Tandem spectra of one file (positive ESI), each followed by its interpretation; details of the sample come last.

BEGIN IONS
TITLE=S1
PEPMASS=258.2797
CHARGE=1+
55.0548 5 C4H7+
57.0704 5 C4H9+
69.0702 12 C5H9+ loss of C11H27NO
81.0698 4 C6H9+ loss of C10H27NO
83.0859 16 C6H11+ loss of C10H25NO
95.0858 5 C7H11+ loss of C9H25NO
97.1012 14 C7H13+ loss of C9H23NO
111.1165 3
223.1696 3
240.2688 100 C16H34N+ loss of H2O
241.2725 18
258.2803 21 C16H36NO+ (precursor)
END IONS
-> C16H36NO+; most likely C16H35NO as [M+H]+. No structure assigned. RT 3.3 min.
Possible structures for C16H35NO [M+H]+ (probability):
- 1-aminohexadecan-2-ol, CCCCCCCCCCCCCCC(O)CN, p=22%
- CCCCCCCCCCCCC(O)CCCN (in silico), p=3%
- something else, p=75%

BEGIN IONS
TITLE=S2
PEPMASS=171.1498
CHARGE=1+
55.0548 12 C4H7+ loss of C5H12N2O
57.0705 3
69.0702 7 C5H9+ loss of C4H10N2O
72.0448 47 C3H6NO+ loss of C6H13N
72.0811 7 C4H10N+ loss of C5H9NO
83.0857 19 C6H11+ loss of C3H8N2O
87.9561 2
88.9527 73
89.0711 66 C3H9N2O+ loss of C6H10
89.9400 9
97.1011 6 C7H13+ loss of C2H6N2O
100.1122 79 C6H14N+ loss of C3H5NO
101.1156 6
106.9634 14
107.9505 6
111.0442 3
113.1075 14 C6H13N2+ loss of C3H6O
124.9738 3
125.0960 6 C8H13O+ loss of CH6N2
125.9613 6
128.9509 8
130.0612 64
130.9665 15
142.0584 3
142.1466 58
143.1499 3
146.9616 6
147.9899 5
148.9771 38
171.1494 100 C9H19N2O+ (precursor)
END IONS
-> C9H19N2O+; most likely C9H18N2O as [M+H]+. No structure assigned. RT 3.3 min.

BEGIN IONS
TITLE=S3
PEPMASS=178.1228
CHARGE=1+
58.0656 20 C3H8N+ loss of C8H8O
59.0734 2
73.0287 6
88.0216 2
91.0543 10 C7H7+ loss of C4H9NO
105.0335 5 C7H5O+ loss of C4H11N
119.0492 44 C8H7O+ loss of C3H9N
120.0525 4
147.0439 2
149.0231 3
178.1227 100 C11H16NO+ (precursor)
END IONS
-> The ion is C11H16NO+. RT 3.4 min.
Possible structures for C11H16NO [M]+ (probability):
- (3-formylphenyl)methyl-trimethylazanium, C[N+](C)(C)Cc1cccc(C=O)c1, p=34%
- (2-formylphenyl)methyl-trimethylazanium, C[N+](C)(C)Cc1ccccc1C=O, p=27%
- trimethyl(phenacyl)azanium, C[N+](C)(C)CC(=O)c1ccccc1, p=16%
- (4-formylphenyl)methyl-trimethylazanium, C[N+](C)(C)Cc1ccc(C=O)cc1, p=4%
- something else, p=19%

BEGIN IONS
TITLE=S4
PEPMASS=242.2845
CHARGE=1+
57.0704 35 C4H9+ loss of C12H27N
71.0496 4
71.0825 3
71.0858 26 C5H11+ loss of C11H25N
77.9071 2
80.9482 4
81.0699 4
85.1013 8 C6H13+ loss of C10H23N
95.0854 5
99.0444 5
103.0276 4
109.1012 5
123.0802 4
123.1174 4
153.8654 3
226.0813 17
242.2844 100 C16H36N+ (precursor)
END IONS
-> The ion is C16H36N+. Class: Organonitrogen compounds. RT 3.5 min.

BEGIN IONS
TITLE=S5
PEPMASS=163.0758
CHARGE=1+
100.0245 10
105.0336 100 C7H5O+ loss of C3H6O
106.0370 8
139.9821 5
163.0757 33 C10H11O2+ (precursor)
END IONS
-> The ion is C10H11O2+. RT 3.6 min.
Possible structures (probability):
- 3-hydroxypropyl benzoate, O=C(OCCCO)c1ccccc1 as [M+H-H2O]+, p=4%
- Benzoylacetone, CC(=O)CC(=O)c1ccccc1 as [M+H]+, p=4%
- Allyl benzoate, C=CCOC(=O)c1ccccc1 as [M+H]+, p=4%
- something else, p=88%

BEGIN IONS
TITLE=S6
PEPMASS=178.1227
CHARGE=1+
58.0656 20 C3H8N+ loss of C8H8O
73.0287 4
88.0218 3
91.0543 10 C7H7+ loss of C4H9NO
105.0337 5 C7H5O+ loss of C4H11N
119.0493 47 C8H7O+ loss of C3H9N
120.0526 4
133.1014 1
149.0236 2
178.1227 100 C11H16NO+ (precursor)
END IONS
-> The ion is C11H16NO+. RT 3.7 min.
Possible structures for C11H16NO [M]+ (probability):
- (3-formylphenyl)methyl-trimethylazanium, C[N+](C)(C)Cc1cccc(C=O)c1, p=34%
- (2-formylphenyl)methyl-trimethylazanium, C[N+](C)(C)Cc1ccccc1C=O, p=27%
- trimethyl(phenacyl)azanium, C[N+](C)(C)CC(=O)c1ccccc1, p=16%
- (4-formylphenyl)methyl-trimethylazanium, C[N+](C)(C)Cc1ccc(C=O)cc1, p=4%
- something else, p=19%

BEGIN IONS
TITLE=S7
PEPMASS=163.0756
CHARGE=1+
100.0244 12
105.0336 100 C7H5O+ loss of C3H6O
106.0369 9
118.0352 3
139.9823 3
163.0756 33 C10H11O2+ (precursor)
END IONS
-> The ion is C10H11O2+. May be an in-source fragment. RT 3.8 min.

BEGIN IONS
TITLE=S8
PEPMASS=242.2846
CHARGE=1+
55.0549 1
57.0704 35 C4H9+ loss of C12H27N
69.0702 1
71.0858 27 C5H11+ loss of C11H25N
85.1014 18 C6H13+ loss of C10H23N
95.0857 2
109.1013 1
121.1017 2
123.0800 2
242.2844 100 C16H36N+ (precursor)
END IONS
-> The ion is C16H36N+. Class: Organonitrogen compounds. RT 3.8 min.

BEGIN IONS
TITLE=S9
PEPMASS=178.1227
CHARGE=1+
58.0656 19 C3H8N+ loss of C8H8O
59.0734 2
73.0287 4
88.0216 2
91.0543 11 C7H7+ loss of C4H9NO
105.0338 6 C7H5O+ loss of C4H11N
119.0492 44 C8H7O+ loss of C3H9N
120.0528 4
149.0232 2
155.9746 2
178.1226 100 C11H16NO+ (precursor)
END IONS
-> The ion is C11H16NO+. Class: Benzene and substituted derivatives. RT 3.9 min.
Possible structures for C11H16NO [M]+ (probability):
- (3-formylphenyl)methyl-trimethylazanium, C[N+](C)(C)Cc1cccc(C=O)c1, p=34%
- (2-formylphenyl)methyl-trimethylazanium, C[N+](C)(C)Cc1ccccc1C=O, p=27%
- trimethyl(phenacyl)azanium, C[N+](C)(C)CC(=O)c1ccccc1, p=16%
- (4-formylphenyl)methyl-trimethylazanium, C[N+](C)(C)Cc1ccc(C=O)cc1, p=4%
- something else, p=19%

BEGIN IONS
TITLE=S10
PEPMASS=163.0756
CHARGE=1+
100.0242 8
105.0336 100 C7H5O+ loss of C3H6O
106.0370 8
163.0755 31 C10H11O2+ (precursor)
END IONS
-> The ion is C10H11O2+. RT 4.0 min.
Possible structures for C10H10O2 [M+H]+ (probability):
- Benzoylacetone, CC(=O)CC(=O)c1ccccc1, p=41%
- Allyl benzoate, C=CCOC(=O)c1ccccc1, p=10%
- something else, p=49%

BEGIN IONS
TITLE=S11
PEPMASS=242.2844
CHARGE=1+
57.0704 33 C4H9+ loss of C12H27N
58.0738 1
69.0704 1
71.0858 26 C5H11+ loss of C11H25N
80.9479 1
85.1013 16 C6H13+ loss of C10H23N
95.0852 1
242.2842 100 C16H36N+ (precursor)
END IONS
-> The ion is C16H36N+. Class: Organonitrogen compounds. RT 4.0 min.

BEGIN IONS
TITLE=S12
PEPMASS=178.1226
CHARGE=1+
58.0656 19 C3H8N+ loss of C8H8O
59.0733 2
73.0286 4
88.0214 2
91.0543 10 C7H7+ loss of C4H9NO
105.0336 6 C7H5O+ loss of C4H11N
119.0491 43 C8H7O+ loss of C3H9N
120.0523 4
149.0236 2
155.9746 2
178.1225 100 C11H16NO+ (precursor)
END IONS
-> The ion is C11H16NO+. RT 4.1 min.
Possible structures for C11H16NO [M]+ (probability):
- (3-formylphenyl)methyl-trimethylazanium, C[N+](C)(C)Cc1cccc(C=O)c1, p=34%
- (2-formylphenyl)methyl-trimethylazanium, C[N+](C)(C)Cc1ccccc1C=O, p=27%
- trimethyl(phenacyl)azanium, C[N+](C)(C)CC(=O)c1ccccc1, p=16%
- (4-formylphenyl)methyl-trimethylazanium, C[N+](C)(C)Cc1ccc(C=O)cc1, p=4%
- something else, p=19%

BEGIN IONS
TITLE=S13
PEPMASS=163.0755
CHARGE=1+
100.0245 7
105.0335 100 C7H5O+ loss of C3H6O
106.0367 7
163.0756 27 C10H11O2+ (precursor)
END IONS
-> The ion is C10H11O2+. RT 4.2 min.
Possible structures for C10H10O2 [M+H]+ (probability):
- Benzoylacetone, CC(=O)CC(=O)c1ccccc1, p=41%
- Allyl benzoate, C=CCOC(=O)c1ccccc1, p=10%
- something else, p=49%

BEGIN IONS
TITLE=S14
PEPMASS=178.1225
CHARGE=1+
58.0656 20 C3H8N+ loss of C8H8O
73.0287 4
88.0216 2
91.0543 9 C7H7+ loss of C4H9NO
105.0336 5 C7H5O+ loss of C4H11N
119.0492 41 C8H7O+ loss of C3H9N
120.0525 4
136.0866 2
149.0232 2
178.1226 100 C11H16NO+ (precursor)
END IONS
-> The ion is C11H16NO+. RT 4.2 min.
Possible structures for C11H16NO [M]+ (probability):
- (3-formylphenyl)methyl-trimethylazanium, C[N+](C)(C)Cc1cccc(C=O)c1, p=34%
- (2-formylphenyl)methyl-trimethylazanium, C[N+](C)(C)Cc1ccccc1C=O, p=27%
- trimethyl(phenacyl)azanium, C[N+](C)(C)CC(=O)c1ccccc1, p=16%
- (4-formylphenyl)methyl-trimethylazanium, C[N+](C)(C)Cc1ccc(C=O)cc1, p=4%
- something else, p=19%

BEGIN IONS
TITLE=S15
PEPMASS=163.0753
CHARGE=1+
100.0244 3
105.0335 100 C7H5O+ loss of C3H6O
106.0370 7
163.0755 31 C10H11O2+ (precursor)
END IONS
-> C10H11O2+; most likely C10H10O2 as [M+H]+. No structure assigned. RT 4.3 min.
Possible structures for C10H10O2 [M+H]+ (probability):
- Benzoylacetone, CC(=O)CC(=O)c1ccccc1, p=30%
- Allyl benzoate, C=CCOC(=O)c1ccccc1, p=23%
- 1-(7-methoxycyclohepta-1,3,4,6-tetraen-1-yl)ethanone, COC1=CC=C=CC=C1C(C)=O, p=7%
- something else, p=40%

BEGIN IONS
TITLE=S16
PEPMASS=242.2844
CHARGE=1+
57.0704 36 C4H9+ loss of C12H27N
58.0738 2
71.0859 28 C5H11+ loss of C11H25N
72.0892 1
85.1013 17 C6H13+ loss of C10H23N
242.2843 100 C16H36N+ (precursor)
END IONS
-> The ion is C16H36N+. Class: Organonitrogen compounds. RT 4.3 min.

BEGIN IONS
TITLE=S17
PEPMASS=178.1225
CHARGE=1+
58.0656 19 C3H8N+ loss of C8H8O
59.0734 2
73.0287 3
88.0217 3
91.0542 10 C7H7+ loss of C4H9NO
105.0335 6 C7H5O+ loss of C4H11N
119.0492 48 C8H7O+ loss of C3H9N
120.0527 4
136.0866 2
149.0233 2
178.1225 100 C11H16NO+ (precursor)
END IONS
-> The ion is C11H16NO+. RT 4.4 min.
Possible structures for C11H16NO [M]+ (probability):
- (3-formylphenyl)methyl-trimethylazanium, C[N+](C)(C)Cc1cccc(C=O)c1, p=34%
- (2-formylphenyl)methyl-trimethylazanium, C[N+](C)(C)Cc1ccccc1C=O, p=27%
- trimethyl(phenacyl)azanium, C[N+](C)(C)CC(=O)c1ccccc1, p=16%
- (4-formylphenyl)methyl-trimethylazanium, C[N+](C)(C)Cc1ccc(C=O)cc1, p=4%
- something else, p=19%

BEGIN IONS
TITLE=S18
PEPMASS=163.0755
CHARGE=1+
100.0241 4
105.0335 100 C7H5O+ loss of C3H6O
106.0368 8
163.0756 30 C10H11O2+ (precursor)
END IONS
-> The ion is C10H11O2+. May be an in-source fragment. RT 4.5 min.

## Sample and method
Acquired on: Q Exactive
Study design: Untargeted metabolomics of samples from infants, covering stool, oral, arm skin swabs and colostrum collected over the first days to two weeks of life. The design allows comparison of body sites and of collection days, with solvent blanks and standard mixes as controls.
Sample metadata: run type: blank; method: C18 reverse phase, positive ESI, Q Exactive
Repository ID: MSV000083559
